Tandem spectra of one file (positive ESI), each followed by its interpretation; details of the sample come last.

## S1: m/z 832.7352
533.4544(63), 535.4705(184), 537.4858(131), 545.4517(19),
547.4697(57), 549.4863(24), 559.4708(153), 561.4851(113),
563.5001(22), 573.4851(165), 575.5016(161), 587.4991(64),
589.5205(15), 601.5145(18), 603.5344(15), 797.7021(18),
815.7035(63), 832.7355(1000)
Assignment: Formula only (level 4): ion C52H98NO6+; adduct uncertain. RT = 10.1 min.
Peak assignments: 549.4863 C35H65O4+ | 559.4708 C36H63O4+ | 589.5205 C38H69O4+ | 603.5344 C39H71O4+ | 797.7021 C52H93O5+ (H2O + NH3 lost) | 832.7355 C52H98NO6+ precursor

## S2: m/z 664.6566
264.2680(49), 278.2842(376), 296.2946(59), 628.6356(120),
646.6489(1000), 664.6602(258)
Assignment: C43H86NO3+; most likely C43H85NO3 as [M+H]+. No structure assigned. Likely class: Sphingolipids. (p = 0.99). RT = 9.0 min.
Peak assignments: 264.2680 C18H34N+ | 278.2842 C19H36N+ | 296.2946 C19H38NO+ | 646.6489 C43H84NO2+ (H2O lost) | 664.6602 C43H86NO3+ precursor

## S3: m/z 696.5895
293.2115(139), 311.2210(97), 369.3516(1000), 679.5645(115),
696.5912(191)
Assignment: C45H78NO4+; most likely C45H74O4 as [M+NH4]+. No structure assigned. Likely class: Steroids and steroid derivatives. (p = 0.99). RT = 8.7 min.
Peak assignments: 293.2115 C18H29O3+ | 311.2210 C18H31O4+ | 369.3516 C27H45+ | 679.5645 C45H75O4+ (NH3 lost) | 696.5912 C45H78NO4+ precursor

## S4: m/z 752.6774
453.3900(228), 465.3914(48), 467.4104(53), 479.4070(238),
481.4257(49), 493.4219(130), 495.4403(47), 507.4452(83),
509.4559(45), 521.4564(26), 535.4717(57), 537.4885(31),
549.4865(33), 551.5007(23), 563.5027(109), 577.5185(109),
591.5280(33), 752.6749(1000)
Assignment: triacylglycerol; TG 43:1; C46H86O6; [M+NH4]+. RT = 9.7 min.
Peak assignments: 467.4104 C29H55O4+ | 481.4257 C30H57O4+ | 495.4403 C31H59O4+ | 509.4559 C32H61O4+ | 521.4564 C33H61O4+ | 535.4717 C34H63O4+ | 537.4885 C34H65O4+ | 549.4865 C35H65O4+ | 563.5027 C36H67O4+ (C10H23NO2 lost) | 577.5185 C37H69O4+ (C9H21NO2 lost) | 752.6749 C46H90NO6+ precursor

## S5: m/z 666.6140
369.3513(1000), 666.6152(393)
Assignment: Level 3: CE 18:2 | C45H76O2 | [M+NH4]+. RT = 12.5 min.
Peak assignments: 369.3513 C27H45+ | 666.6152 C45H80NO2+ precursor

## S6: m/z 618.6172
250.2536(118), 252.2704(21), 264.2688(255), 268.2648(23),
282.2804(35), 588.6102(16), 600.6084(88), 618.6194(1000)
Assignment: Composition C41H80NO2+; not identified further. Likely class: Sphingolipids. (p = 1.00). RT = 8.7 min.
Peak assignments: 250.2536 C17H32N+ | 252.2704 C17H34N+ | 264.2688 C18H34N+ | 268.2648 C17H34NO+ | 282.2804 C18H36NO+ | 588.6102 C40H78NO+ (CH2O lost) | 600.6084 C41H78NO+ (H2O lost) | 618.6194 C41H80NO2+ precursor

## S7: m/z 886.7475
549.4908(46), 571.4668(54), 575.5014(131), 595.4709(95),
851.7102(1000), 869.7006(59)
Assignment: Best ion formula, uncertain: C55H100NO7+. RT = 8.9 min.
Peak assignments: 549.4908 C35H65O4+ | 851.7102 C55H95O6+ (H2O + NH3 lost)

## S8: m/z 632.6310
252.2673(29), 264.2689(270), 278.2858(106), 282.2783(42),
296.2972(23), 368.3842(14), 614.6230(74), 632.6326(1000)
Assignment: Cer 42:1;O2, C42H83NO3, [M+H-H2O]+; ceramide by its class-specific fragments. RT = 8.8 min.
Peak assignments: 264.2689 C18H34N+ | 278.2858 C19H36N+ | 296.2972 C19H38NO+ | 614.6230 C42H80NO+ (H2O lost) | 632.6326 C42H82NO2+ precursor

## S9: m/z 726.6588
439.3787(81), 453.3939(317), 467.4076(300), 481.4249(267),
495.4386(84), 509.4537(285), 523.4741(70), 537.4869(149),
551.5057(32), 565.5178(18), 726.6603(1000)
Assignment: Level 3: TG 41:0 | C44H84O6 | [M+NH4]+. Sum composition; the individual chains are not resolved. RT = 9.6 min.
Peak assignments: 439.3787 C27H51O4+ | 453.3939 C28H53O4+ | 481.4249 C30H57O4+ | 523.4741 C33H63O4+ | 537.4869 C34H65O4+ (C10H23NO2 lost) | 551.5057 C35H67O4+ (C9H21NO2 lost) | 565.5178 C36H69O4+ (C8H19NO2 lost) | 726.6603 C44H88NO6+ precursor

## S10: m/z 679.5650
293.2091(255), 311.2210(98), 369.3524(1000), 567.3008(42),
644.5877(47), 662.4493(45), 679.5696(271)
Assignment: Composition C45H75O4+; not identified further. This ion alone may not settle the call. (p = 0.96). RT = 8.7 min.
Peak assignments: 311.2210 C18H31O4+ | 369.3524 C27H45+ | 679.5696 C45H75O4+ precursor

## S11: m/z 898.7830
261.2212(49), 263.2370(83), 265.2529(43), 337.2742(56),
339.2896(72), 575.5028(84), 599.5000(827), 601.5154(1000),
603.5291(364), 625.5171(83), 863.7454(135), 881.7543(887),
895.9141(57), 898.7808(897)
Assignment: Formula only (level 4): ion C57H104NO6+; adduct uncertain. RT = 10.2 min.
Peak assignments: 261.2212 C18H29O+ | 263.2370 C18H31O+ | 265.2529 C18H33O+ | 337.2742 C21H37O3+ | 339.2896 C21H39O3+ | 575.5028 C37H67O4+ | 898.7808 C57H104NO6+ precursor

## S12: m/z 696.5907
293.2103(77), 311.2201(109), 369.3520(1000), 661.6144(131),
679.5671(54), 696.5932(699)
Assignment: C45H78NO4+; most likely C45H74O4 as [M+NH4]+. No structure assigned. Likely class: Steroids and steroid derivatives. (p = 0.98). RT = 9.3 min.
Peak assignments: 369.3520 C27H45+ | 679.5671 C45H75O4+ (NH3 lost) | 696.5932 C45H78NO4+ precursor

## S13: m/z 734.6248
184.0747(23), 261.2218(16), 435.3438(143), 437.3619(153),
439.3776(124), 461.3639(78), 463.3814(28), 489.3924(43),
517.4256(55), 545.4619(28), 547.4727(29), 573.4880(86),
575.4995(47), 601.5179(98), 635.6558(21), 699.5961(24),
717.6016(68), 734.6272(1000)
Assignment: Level 3: TG 42:3 | C45H80O6 | [M+NH4]+. RT = 9.0 min.
Peak assignments: 261.2218 C18H29O+ | 437.3619 C27H49O4+ | 439.3776 C27H51O4+ | 461.3639 C29H49O4+ | 463.3814 C29H51O4+ | 517.4256 C33H57O4+ | 547.4727 C35H63O4+ (C10H21NO2 lost) | 573.4880 C37H65O4+ (C8H19NO2 lost) | 601.5179 C39H69O4+ (C6H15NO2 lost) | 699.5961 C45H79O5+ (H2O + NH3 lost) | 717.6016 C45H81O6+ (NH3 lost) | 734.6272 C45H84NO6+ precursor

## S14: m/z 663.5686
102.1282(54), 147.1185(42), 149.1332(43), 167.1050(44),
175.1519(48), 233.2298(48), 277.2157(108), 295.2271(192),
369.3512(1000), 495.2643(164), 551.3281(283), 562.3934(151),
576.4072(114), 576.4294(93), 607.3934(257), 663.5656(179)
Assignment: C45H75O3+; most likely C45H74O3 as [M+H]+. No structure assigned. Likely class: Steroids and steroid derivatives. (p = 0.93). RT = 9.8 min.
Peak assignments: 149.1332 C11H17+ | 277.2157 C18H29O2+ | 295.2271 C18H31O3+ | 369.3512 C27H45+ | 663.5656 C45H75O3+ precursor

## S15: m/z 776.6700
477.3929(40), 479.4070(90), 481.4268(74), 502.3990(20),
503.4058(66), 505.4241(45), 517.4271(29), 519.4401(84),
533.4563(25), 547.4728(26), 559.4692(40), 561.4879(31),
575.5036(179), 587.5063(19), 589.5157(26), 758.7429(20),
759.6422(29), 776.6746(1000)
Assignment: triacylglycerol; TG 45:3; C48H86O6; [M+NH4]+. RT = 9.5 min.
Peak assignments: 477.3929 C30H53O4+ | 481.4268 C30H57O4+ | 505.4241 C32H57O4+ | 517.4271 C33H57O4+ | 519.4401 C33H59O4+ | 533.4563 C34H61O4+ | 547.4728 C35H63O4+ | 561.4879 C36H65O4+ | 575.5036 C37H67O4+ | 587.5063 C38H67O4+ (C10H23NO2 lost) | 776.6746 C48H90NO6+ precursor

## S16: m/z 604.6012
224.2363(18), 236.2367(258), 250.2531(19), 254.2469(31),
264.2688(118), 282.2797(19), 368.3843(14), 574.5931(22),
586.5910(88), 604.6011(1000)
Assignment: Composition C40H78NO2+; not identified further. Likely class: Sphingolipids. (p = 0.99). RT = 8.5 min.
Peak assignments: 236.2367 C16H30N+ | 250.2531 C17H32N+ | 264.2688 C18H34N+ | 282.2797 C18H36NO+ | 574.5931 C39H76NO+ (CH2O lost) | 586.5910 C40H76NO+ (H2O lost) | 604.6011 C40H78NO2+ precursor

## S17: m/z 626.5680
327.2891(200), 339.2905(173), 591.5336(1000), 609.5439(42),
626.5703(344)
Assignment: C38H76NO5+; most likely C38H72O5 as [M+NH4]+. No structure assigned. Likely class: Glycerolipids. (p = 1.00). RT = 8.1 min.
Peak assignments: 327.2891 C20H39O3+ | 339.2905 C21H39O3+ | 591.5336 C38H71O4+ (H2O + NH3 lost) | 609.5439 C38H73O5+ (NH3 lost) | 626.5703 C38H76NO5+ precursor

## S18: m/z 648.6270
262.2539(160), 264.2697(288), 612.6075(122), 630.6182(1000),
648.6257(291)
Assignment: Composition C42H82NO3+; not identified further. Likely class: Sphingolipids. (p = 1.00). RT = 8.5 min.
Peak assignments: 262.2539 C18H32N+ | 264.2697 C18H34N+ | 612.6075 C42H78NO+ (2 H2O lost) | 630.6182 C42H80NO2+ (H2O lost) | 648.6257 C42H82NO3+ precursor

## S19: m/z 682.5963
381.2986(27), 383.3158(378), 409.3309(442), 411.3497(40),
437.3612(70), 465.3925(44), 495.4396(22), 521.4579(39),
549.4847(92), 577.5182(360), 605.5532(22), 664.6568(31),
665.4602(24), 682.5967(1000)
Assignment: [M+NH4]+ of TG 38:1, C41H76O6 (rule-based lipid annotation). RT = 8.8 min.
Peak assignments: 383.3158 C23H43O4+ | 409.3309 C25H45O4+ | 411.3497 C25H47O4+ | 495.4396 C31H59O4+ (C10H21NO2 lost) | 521.4579 C33H61O4+ (C8H19NO2 lost) | 577.5182 C37H69O4+ (C4H11NO2 lost) | 605.5532 C39H73O4+ (C2H7NO2 lost) | 682.5967 C41H80NO6+ precursor

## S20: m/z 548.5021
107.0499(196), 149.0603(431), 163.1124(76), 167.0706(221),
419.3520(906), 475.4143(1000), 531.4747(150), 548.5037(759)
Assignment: Composition C35H66NO3+; not identified further. Likely class: Fatty Acyls. (p = 1.00). RT = 8.1 min.
Peak assignments: 107.0499 C7H7O+ | 149.0603 C9H9O2+ | 163.1124 C11H15O+ | 167.0706 C9H11O3+ | 419.3520 C27H47O3+ (C8H19N lost) | 475.4143 C31H55O3+ (C4H11N lost) | 548.5037 C35H66NO3+ precursor

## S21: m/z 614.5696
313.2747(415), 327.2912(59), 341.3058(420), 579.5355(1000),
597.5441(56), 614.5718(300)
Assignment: Level 3: DG 16:0_18:0 | C37H72O5 | [M+NH4]+. RT = 8.3 min.
Peak assignments: 313.2747 C19H37O3+ | 327.2912 C20H39O3+ | 341.3058 C21H41O3+ | 579.5355 C37H71O4+ (H2O + NH3 lost) | 597.5441 C37H73O5+ (NH3 lost) | 614.5718 C37H76NO5+ precursor

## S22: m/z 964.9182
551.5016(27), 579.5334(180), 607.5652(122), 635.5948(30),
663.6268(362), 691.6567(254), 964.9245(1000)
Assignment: Lipid: TG 58:0 (C61H118O6, [M+NH4]+). RT = 11.8 min.
Peak assignments: 579.5334 C37H71O4+ | 607.5652 C39H75O4+ | 663.6268 C43H83O4+ | 964.9245 C61H122NO6+ precursor

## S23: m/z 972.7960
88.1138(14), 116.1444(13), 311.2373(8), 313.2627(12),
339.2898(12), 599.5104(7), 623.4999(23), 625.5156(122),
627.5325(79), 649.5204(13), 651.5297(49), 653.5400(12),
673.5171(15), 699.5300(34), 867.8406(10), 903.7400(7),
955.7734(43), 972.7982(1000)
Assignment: The ion is best explained as C63H106NO6+. RT = 10.2 min.
Peak assignments: 116.1444 C7H18N+ | 311.2373 C22H31O+ | 339.2898 C21H39O3+ | 649.5204 C43H69O4+ | 955.7734 C63H103O6+ (NH3 lost) | 972.7982 C63H106NO6+ precursor

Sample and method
Source: Rattus norvegicus
Sample metadata: method: RP LC-QTOF; material: plasma
Title: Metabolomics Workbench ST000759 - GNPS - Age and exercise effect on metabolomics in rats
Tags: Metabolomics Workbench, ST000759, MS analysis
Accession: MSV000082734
